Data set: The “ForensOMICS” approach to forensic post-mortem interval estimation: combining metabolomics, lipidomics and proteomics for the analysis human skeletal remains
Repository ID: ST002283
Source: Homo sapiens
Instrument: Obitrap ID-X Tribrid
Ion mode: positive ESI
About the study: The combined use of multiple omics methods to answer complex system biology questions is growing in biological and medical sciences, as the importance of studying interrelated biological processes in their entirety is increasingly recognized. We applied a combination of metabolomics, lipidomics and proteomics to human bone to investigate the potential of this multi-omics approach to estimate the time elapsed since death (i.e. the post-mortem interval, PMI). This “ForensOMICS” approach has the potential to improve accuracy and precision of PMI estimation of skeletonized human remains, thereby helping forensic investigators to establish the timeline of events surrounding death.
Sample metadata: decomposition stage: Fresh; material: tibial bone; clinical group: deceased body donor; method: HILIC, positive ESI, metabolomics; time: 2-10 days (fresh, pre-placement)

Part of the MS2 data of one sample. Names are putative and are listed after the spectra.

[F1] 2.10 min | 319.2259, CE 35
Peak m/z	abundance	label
93.0694	1000	C7H9+
301.2156	868
117.0693	803	C9H9+
119.0850	719	C9H11+
91.0537	668	C7H7+
105.0694	636	C8H9+
129.0693	635	C10H9+
319.2261	517	precursor
169.1001	471	C13H13+
173.1317	468	C13H17+
171.1169	463	C13H15+
135.0797	462	C9H11O+
157.1000	429	C12H13+
131.0846	414	C10H11+
107.0852	386	C8H11+
290.2708	385
149.0829	376
71.0851	373	C5H11+
208.2643	368
240.2726	357
65.9812	357
62.9864	350
89.0589	336
85.9926	299
[F2] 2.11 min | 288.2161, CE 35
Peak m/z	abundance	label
270.2054	1000	C15H28NO3+ (loss of H2O)
116.1064	762	C6H14NO+
112.1115	611	C7H14N+
172.1325	521	C9H18NO2+
95.0850	511	C7H11+
130.1221	385	C7H16NO+
190.1431	347	C9H20NO3+ (loss of C6H10O)
71.0851	196	C5H11+
109.1006	186	C8H13+
137.0955	147	C9H13O+
88.0389	132	C3H6NO2+
91.0537	127	C7H7+
242.1534	117
126.1272	102	C8H16N+
67.0538	98	C5H7+
93.0695	75	C7H9+
155.1059	70	C9H15O2+
199.0826	66
71.0487	64	C4H7O+
227.1996	64	C14H27O2+ (loss of CH3NO2)
[F3] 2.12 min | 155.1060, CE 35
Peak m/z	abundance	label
67.0538	1000	C5H7+ (loss of C4H8O2)
109.1005	345	C8H13+ (loss of CH2O2)
95.0852	320	C7H11+ (loss of C2H4O2)
55.0541	228	C4H7+
81.0695	166	C6H9+ (loss of C3H6O2)
53.9195	154

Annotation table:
F1 (319.2259): Composition C20H31O3+; not identified further. Class: Fatty Acyls. Estimated probability 1.00.
Candidates, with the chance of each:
PGB1, CCCCCC(O)C=CC1=C(CCCCCCC(=O)O)C(=O)CC1 as [M+H-H2O]+: 0.31
Prostaglandin F2-alpha 1,11-lactone, CCCCCC(O)C=CC1C2CC(O)C1CC=CCCCC(=O)O2 as [M+H-H2O]+: 0.04
C=C1CC23CC(=O)C4C(CO)(CO)CCCC4(C)C2CCC1C3 as [M+H]+: 0.04
none of these: 0.61
F2 (288.2161): Composition C15H30NO4+; not identified further.
F3 (155.1060): Composition C9H15O2+; not identified further.
